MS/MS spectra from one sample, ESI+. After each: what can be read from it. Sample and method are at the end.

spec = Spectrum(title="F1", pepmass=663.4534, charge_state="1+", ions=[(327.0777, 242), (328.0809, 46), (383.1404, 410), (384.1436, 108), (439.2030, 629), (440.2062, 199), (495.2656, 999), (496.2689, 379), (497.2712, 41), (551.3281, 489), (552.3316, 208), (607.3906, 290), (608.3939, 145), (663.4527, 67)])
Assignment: Level 2: Tris(2,4-di-tert-butylphenyl)phosphate | C42H63O4P | [M+H]+ | CC(C)(C)c1ccc(OP(=O)(Oc2ccc(C(C)(C)C)cc2C(C)(C)C)Oc2ccc(C(C)(C)C)cc2C(C)(C)C)c(C(C)(C)C)c1. Class: Organic phosphoric acids and derivatives. Eluted at 6.0 min.
Annotated peaks: 663.4527: precursor; 607.3906: C38H56O4P+ (loss of C4H8); 551.3281: C34H48O4P+; 495.2656: C30H40O4P+; 439.2030: C26H32O4P+; 383.1404: C22H24O4P+; 327.0777: C18H16O4P+

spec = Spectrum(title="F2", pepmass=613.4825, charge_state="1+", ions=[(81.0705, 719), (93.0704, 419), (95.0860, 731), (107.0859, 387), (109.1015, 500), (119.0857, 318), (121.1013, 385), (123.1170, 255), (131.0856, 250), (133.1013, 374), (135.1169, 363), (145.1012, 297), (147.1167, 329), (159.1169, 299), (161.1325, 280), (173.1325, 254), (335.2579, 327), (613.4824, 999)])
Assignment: C39H65O5+; most likely C39H64O5 as [M+H]+. No structure assigned. Likely class: Glycerolipids. Eluted at 6.3 min.
Annotated peaks: 613.4824: precursor; 335.2579: C21H35O3+; 173.1325: C13H17+; 161.1325: C12H17+; 159.1169: C12H15+; 147.1167: C11H15+; 145.1012: C11H13+; 135.1169: C10H15+; 133.1013: C10H13+; 131.0856: C10H11+; 123.1170: C9H15+; 121.1013: C9H13+; 119.0857: C9H11+; 109.1015: C8H13+; 107.0859: C8H11+; 95.0860: C7H11+; 93.0704: C7H9+; 81.0705: C6H9+

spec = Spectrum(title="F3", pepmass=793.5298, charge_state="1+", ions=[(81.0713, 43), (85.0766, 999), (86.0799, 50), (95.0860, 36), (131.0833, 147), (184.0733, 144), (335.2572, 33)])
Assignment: No annotation. Eluted at 6.1 min.

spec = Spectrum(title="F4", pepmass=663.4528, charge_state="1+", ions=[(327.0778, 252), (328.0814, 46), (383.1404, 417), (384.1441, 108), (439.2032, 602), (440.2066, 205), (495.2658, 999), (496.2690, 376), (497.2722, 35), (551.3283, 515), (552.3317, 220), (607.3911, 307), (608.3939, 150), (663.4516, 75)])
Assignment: [M+H]+ of Tris(2,4-di-tert-butylphenyl)phosphate (C42H63O4P); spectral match. CC(C)(C)c1cc(C(C)(C)C)ccc1OP(=O)(Oc1ccc(C(C)(C)C)cc1C(C)(C)C)Oc1ccc(C(C)(C)C)cc1C(C)(C)C Regioisomers cannot be ruled out by MS2. Belongs to Organic phosphoric acids and derivatives. Eluted at 6.1 min.
Annotated peaks: 663.4516: precursor; 607.3911: C38H56O4P+ (loss of C4H8); 551.3283: C34H48O4P+; 495.2658: C30H40O4P+; 439.2032: C26H32O4P+; 383.1404: C22H24O4P+; 327.0778: C18H16O4P+

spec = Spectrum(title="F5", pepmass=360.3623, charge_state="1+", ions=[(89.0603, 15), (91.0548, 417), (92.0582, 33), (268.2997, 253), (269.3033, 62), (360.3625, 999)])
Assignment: Composition C25H46N+; not identified further. Likely class: Benzene and substituted derivatives. Eluted at 6.0 min.
Annotated peaks: 360.3625: precursor; 268.2997: C18H38N+ (loss of C7H8); 91.0548: C7H7+

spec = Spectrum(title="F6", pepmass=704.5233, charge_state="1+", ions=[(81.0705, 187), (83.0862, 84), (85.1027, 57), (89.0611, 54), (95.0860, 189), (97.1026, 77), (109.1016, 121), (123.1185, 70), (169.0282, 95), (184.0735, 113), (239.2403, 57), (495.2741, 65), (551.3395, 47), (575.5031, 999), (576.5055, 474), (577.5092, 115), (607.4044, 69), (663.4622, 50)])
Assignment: Composition C38H75NO8P+; not identified further. Likely class: Glycerophospholipids. Eluted at 6.2 min.
Annotated peaks: 575.5031: C37H67O4+; 184.0735: C5H15NO4P+; 109.1016: C8H13+; 95.0860: C7H11+; 83.0862: C6H11+; 81.0705: C6H9+

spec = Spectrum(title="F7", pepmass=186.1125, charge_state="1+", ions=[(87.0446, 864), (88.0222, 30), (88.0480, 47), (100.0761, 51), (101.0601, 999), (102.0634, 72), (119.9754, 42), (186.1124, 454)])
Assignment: Composition C9H16NO3+; not identified further. Eluted at 6.3 min.
Annotated peaks: 186.1124: precursor; 101.0601: C5H9O2+ (loss of C4H7NO); 100.0761: C5H10NO+ (loss of C4H6O2); 87.0446: C4H7O2+ (loss of C5H9NO)

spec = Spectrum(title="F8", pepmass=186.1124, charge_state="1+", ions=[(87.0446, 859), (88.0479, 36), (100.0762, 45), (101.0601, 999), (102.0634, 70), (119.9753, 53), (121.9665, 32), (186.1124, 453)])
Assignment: Composition C9H16NO3+; not identified further. Eluted at 6.5 min.
Annotated peaks: 186.1124: precursor; 101.0601: C5H9O2+ (loss of C4H7NO); 100.0762: C5H10NO+ (loss of C4H6O2); 87.0446: C4H7O2+ (loss of C5H9NO)

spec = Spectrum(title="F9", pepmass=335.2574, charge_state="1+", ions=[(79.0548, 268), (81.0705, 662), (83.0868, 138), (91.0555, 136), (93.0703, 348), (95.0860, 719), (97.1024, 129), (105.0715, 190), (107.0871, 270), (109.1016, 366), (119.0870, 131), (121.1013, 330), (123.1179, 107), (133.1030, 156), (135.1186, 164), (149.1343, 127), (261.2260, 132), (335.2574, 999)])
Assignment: Composition C21H35O3+; not identified further. Possibly formed in the source. Eluted at 6.3 min.
Annotated peaks: 335.2574: precursor; 123.1179: C9H15+; 121.1013: C9H13+; 109.1016: C8H13+; 95.0860: C7H11+; 93.0703: C7H9+; 81.0705: C6H9+; 79.0548: C6H7+

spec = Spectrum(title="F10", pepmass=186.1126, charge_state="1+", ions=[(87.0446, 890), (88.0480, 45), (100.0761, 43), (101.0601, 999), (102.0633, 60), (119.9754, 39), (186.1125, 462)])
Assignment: Composition C9H16NO3+; not identified further. Eluted at 6.6 min.
Annotated peaks: 186.1125: precursor; 101.0601: C5H9O2+ (loss of C4H7NO); 100.0761: C5H10NO+ (loss of C4H6O2); 87.0446: C4H7O2+ (loss of C5H9NO)

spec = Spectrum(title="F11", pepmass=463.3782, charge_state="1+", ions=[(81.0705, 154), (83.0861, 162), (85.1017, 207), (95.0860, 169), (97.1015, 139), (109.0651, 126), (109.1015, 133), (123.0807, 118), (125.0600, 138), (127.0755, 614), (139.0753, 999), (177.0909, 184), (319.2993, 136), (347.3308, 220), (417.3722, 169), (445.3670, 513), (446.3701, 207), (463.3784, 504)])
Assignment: Composition C29H51O4+; not identified further. Eluted at 6.2 min.
Annotated peaks: 463.3784: precursor; 445.3670: C29H49O3+ (loss of H2O); 417.3722: C28H49O2+ (loss of CH2O2); 347.3308: C24H43O+; 319.2993: C22H39O+; 177.0909: C11H13O2+; 139.0753: C8H11O2+; 127.0755: C7H11O2+; 125.0600: C7H9O2+; 123.0807: C8H11O+; 109.1015: C8H13+; 109.0651: C7H9O+; 97.1015: C7H13+; 95.0860: C7H11+; 85.1017: C6H13+; 83.0861: C6H11+; 81.0705: C6H9+

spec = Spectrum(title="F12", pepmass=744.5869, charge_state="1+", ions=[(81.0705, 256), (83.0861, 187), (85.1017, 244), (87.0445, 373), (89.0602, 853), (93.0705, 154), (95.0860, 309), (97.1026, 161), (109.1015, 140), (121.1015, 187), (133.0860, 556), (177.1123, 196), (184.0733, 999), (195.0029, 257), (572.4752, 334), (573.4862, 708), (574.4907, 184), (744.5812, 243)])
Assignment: Level 3: PC O-34:2 | C42H82NO7P | [M+H]+. Sum composition; the individual chains are not resolved. Eluted at 5.8 min.
Annotated peaks: 184.0733: C5H15NO4P+; 121.1015: C9H13+; 109.1015: C8H13+; 95.0860: C7H11+; 93.0705: C7H9+; 87.0445: C4H7O2+; 85.1017: C6H13+; 83.0861: C6H11+; 81.0705: C6H9+

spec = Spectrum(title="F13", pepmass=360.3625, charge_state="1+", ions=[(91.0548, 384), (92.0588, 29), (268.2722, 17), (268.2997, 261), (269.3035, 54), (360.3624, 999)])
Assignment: [M]+ of C25H46N: Cetalkonium, CCCCCCCCCCCCCCCC[N+](C)(C)Cc1ccccc1, or an isomer much like it. Likely class: Benzene and substituted derivatives. Eluted at 6.4 min.
Annotated peaks: 360.3624: precursor; 268.2997: C18H38N+ (loss of C7H8); 91.0548: C7H7+
Structure candidates for C25H46N [M]+, most likely first: Cetalkonium, CCCCCCCCCCCCCCCC[N+](C)(C)Cc1ccccc1 (0.96); other (0.04)

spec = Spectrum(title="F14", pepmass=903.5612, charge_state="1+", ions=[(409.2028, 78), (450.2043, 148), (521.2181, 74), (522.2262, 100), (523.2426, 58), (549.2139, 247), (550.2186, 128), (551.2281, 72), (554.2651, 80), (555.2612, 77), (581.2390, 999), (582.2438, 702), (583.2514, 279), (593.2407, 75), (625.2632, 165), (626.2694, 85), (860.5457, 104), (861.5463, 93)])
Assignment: Unassigned. Eluted at 6.6 min.

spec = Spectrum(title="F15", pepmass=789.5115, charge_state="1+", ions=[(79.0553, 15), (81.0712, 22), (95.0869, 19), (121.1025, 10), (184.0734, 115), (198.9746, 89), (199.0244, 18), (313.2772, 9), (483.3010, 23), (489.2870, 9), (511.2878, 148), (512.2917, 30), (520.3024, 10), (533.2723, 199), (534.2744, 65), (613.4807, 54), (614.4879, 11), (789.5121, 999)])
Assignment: Not annotated. Eluted at 6.7 min.

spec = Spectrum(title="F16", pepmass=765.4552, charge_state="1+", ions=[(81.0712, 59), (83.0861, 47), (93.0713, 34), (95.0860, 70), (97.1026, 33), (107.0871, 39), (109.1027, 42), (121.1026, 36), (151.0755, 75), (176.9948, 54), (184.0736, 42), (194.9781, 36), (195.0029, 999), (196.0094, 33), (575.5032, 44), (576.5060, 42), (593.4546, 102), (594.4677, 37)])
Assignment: No annotation. Eluted at 6.4 min.

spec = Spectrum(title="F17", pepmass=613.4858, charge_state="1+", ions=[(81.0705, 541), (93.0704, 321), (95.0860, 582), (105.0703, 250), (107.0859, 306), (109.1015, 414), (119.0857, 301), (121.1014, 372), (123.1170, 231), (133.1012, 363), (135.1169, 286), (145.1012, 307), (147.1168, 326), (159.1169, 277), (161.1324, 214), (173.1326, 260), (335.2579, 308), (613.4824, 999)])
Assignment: C39H65O5+; most likely C39H64O5 as [M+H]+. No structure assigned. Likely class: Glycerolipids. Eluted at 6.1 min.
Annotated peaks: 613.4824: precursor; 335.2579: C21H35O3+; 173.1326: C13H17+; 161.1324: C12H17+; 159.1169: C12H15+; 147.1168: C11H15+; 145.1012: C11H13+; 135.1169: C10H15+; 133.1012: C10H13+; 123.1170: C9H15+; 121.1014: C9H13+; 119.0857: C9H11+; 109.1015: C8H13+; 107.0859: C8H11+; 105.0703: C8H9+; 95.0860: C7H11+; 93.0704: C7H9+; 81.0705: C6H9+

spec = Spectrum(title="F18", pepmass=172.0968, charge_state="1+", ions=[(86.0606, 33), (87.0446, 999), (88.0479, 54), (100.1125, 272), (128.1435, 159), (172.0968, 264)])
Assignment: Composition C8H14NO3+; not identified further. Eluted at 5.9 min.
Annotated peaks: 172.0968: precursor; 100.1125: C6H14N+ (loss of C2O3); 87.0446: C4H7O2+ (loss of C4H7NO)

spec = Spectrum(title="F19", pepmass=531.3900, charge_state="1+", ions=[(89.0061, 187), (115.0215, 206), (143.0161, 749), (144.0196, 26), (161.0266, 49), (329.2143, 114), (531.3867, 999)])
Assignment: Unassigned. Eluted at 5.7 min.

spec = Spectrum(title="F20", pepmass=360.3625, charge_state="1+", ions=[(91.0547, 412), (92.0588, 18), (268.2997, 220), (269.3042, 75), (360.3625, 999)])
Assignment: [M]+ of C25H46N: Cetalkonium, CCCCCCCCCCCCCCCC[N+](C)(C)Cc1ccccc1, or an isomer much like it. Likely class: Benzene and substituted derivatives. Eluted at 6.3 min.
Annotated peaks: 360.3625: precursor; 268.2997: C18H38N+ (loss of C7H8); 91.0547: C7H7+
Structure candidates for C25H46N [M]+, most likely first: Cetalkonium, CCCCCCCCCCCCCCCC[N+](C)(C)Cc1ccccc1 (0.96); other (0.04)

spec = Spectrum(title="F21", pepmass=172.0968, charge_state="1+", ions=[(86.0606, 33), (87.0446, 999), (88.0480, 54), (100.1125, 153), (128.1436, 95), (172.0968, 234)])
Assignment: Composition C8H14NO3+; not identified further. Eluted at 6.1 min.
Annotated peaks: 172.0968: precursor; 100.1125: C6H14N+ (loss of C2O3); 87.0446: C4H7O2+ (loss of C4H7NO)

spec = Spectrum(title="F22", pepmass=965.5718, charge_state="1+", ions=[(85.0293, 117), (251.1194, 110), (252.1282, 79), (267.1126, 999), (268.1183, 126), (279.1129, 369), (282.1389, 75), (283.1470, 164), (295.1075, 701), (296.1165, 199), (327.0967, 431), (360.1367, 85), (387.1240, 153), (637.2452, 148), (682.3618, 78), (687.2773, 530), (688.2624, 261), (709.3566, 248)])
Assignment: No annotation. Eluted at 6.5 min.

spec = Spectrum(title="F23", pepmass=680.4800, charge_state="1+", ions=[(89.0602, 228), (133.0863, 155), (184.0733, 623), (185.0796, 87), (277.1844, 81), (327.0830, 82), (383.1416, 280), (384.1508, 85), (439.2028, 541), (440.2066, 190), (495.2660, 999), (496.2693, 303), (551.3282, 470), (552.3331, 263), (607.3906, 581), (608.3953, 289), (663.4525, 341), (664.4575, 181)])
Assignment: Composition C42H67NO4P+; not identified further. Likely class: Organic phosphoric acids and derivatives. Eluted at 6.2 min.
Annotated peaks: 663.4525: C42H64O4P+ (loss of NH3); 607.3906: C38H56O4P+ (loss of C4H11N); 551.3282: C34H48O4P+; 495.2660: C30H40O4P+; 439.2028: C26H32O4P+; 383.1416: C22H24O4P+; 184.0733: C5H15NO4P+

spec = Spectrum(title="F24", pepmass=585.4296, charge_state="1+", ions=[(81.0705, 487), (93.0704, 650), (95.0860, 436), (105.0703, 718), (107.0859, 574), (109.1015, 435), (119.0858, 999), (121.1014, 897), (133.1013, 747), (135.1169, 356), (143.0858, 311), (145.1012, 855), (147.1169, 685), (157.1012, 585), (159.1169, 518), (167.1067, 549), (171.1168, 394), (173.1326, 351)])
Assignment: C40H56O3, [M+H]+: Antheraxanthin or an isomer (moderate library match). CC(C=CC=C(C)C=CC1=C(C)CC(O)CC1(C)C)=CC=CC=C(C)C=CC=C(C)C=CC12OC1(C)CC(O)CC2(C)C. Belongs to Prenol lipids. Eluted at 6.0 min.
Annotated peaks: 173.1326: C13H17+; 171.1168: C13H15+; 159.1169: C12H15+; 157.1012: C12H13+; 147.1169: C11H15+; 145.1012: C11H13+; 143.0858: C11H11+; 135.1169: C10H15+; 133.1013: C10H13+; 121.1014: C9H13+; 119.0858: C9H11+; 109.1015: C8H13+; 107.0859: C8H11+; 105.0703: C8H9+; 95.0860: C7H11+; 93.0704: C7H9+

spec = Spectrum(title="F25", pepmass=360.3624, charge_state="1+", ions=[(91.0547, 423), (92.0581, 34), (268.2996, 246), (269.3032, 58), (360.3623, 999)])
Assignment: [M]+ of C25H46N: Cetalkonium, CCCCCCCCCCCCCCCC[N+](C)(C)Cc1ccccc1, or an isomer much like it. Likely class: Benzene and substituted derivatives. Eluted at 6.2 min.
Annotated peaks: 360.3623: precursor; 268.2996: C18H38N+ (loss of C7H8); 91.0547: C7H7+
Structure candidates for C25H46N [M]+, most likely first: Cetalkonium, CCCCCCCCCCCCCCCC[N+](C)(C)Cc1ccccc1 (0.97); other (0.03)

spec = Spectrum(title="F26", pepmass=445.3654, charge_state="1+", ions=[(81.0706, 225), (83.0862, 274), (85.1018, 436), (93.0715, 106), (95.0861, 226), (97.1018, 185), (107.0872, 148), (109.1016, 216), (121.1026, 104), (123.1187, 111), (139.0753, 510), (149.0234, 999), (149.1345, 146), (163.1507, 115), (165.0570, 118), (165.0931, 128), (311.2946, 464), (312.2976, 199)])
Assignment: Composition C29H49O3+; not identified further. Eluted at 6.5 min.
Annotated peaks: 311.2946: C20H39O2+; 149.0234: C8H5O3+; 139.0753: C8H11O2+; 109.1016: C8H13+; 97.1018: C7H13+; 95.0861: C7H11+; 85.1018: C6H13+; 83.0862: C6H11+; 81.0706: C6H9+
Structure candidates for C29H48O3 [M+H]+, most likely first: Cc1c(C)c2c(c(C=O)c1O)CCC(C)(CCCC(C)CCCC(C)CCCC(C)C)O2 (0.08); CC(=CCC1=C(C)C(=O)C2(C)OC2(C)C1=O)CCCC(C)CCCC(C)CCCC(C)C (0.04); other (0.88)

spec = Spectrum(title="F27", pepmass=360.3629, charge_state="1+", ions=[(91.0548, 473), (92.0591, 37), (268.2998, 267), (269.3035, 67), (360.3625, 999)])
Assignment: [M]+ of C25H46N: Cetalkonium, CCCCCCCCCCCCCCCC[N+](C)(C)Cc1ccccc1, or an isomer much like it. Likely class: Benzene and substituted derivatives. Eluted at 6.1 min.
Annotated peaks: 360.3625: precursor; 268.2998: C18H38N+ (loss of C7H8); 91.0548: C7H7+
Structure candidates for C25H46N [M]+, most likely first: Cetalkonium, CCCCCCCCCCCCCCCC[N+](C)(C)Cc1ccccc1 (0.96); other (0.04)

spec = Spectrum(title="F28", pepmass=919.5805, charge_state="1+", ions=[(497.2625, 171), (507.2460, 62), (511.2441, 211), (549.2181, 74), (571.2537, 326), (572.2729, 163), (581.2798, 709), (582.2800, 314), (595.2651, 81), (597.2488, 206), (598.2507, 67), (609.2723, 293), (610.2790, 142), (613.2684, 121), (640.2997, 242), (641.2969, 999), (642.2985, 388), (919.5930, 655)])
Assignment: No annotation. Eluted at 6.5 min.

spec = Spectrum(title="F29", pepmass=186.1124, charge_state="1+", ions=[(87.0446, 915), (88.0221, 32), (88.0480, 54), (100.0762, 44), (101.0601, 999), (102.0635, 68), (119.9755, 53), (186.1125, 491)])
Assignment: Composition C9H16NO3+; not identified further. Eluted at 6.1 min.
Annotated peaks: 186.1125: precursor; 101.0601: C5H9O2+ (loss of C4H7NO); 100.0762: C5H10NO+ (loss of C4H6O2); 87.0446: C4H7O2+ (loss of C5H9NO)

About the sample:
Organism or sample type: Zea mays
Mass spectrometer: Q-Exactive
Study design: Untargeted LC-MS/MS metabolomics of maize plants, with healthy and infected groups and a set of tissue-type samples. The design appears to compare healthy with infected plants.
Health: infected
Method: Q-Exactive LC-MS/MS
Project: 3D-Maize I
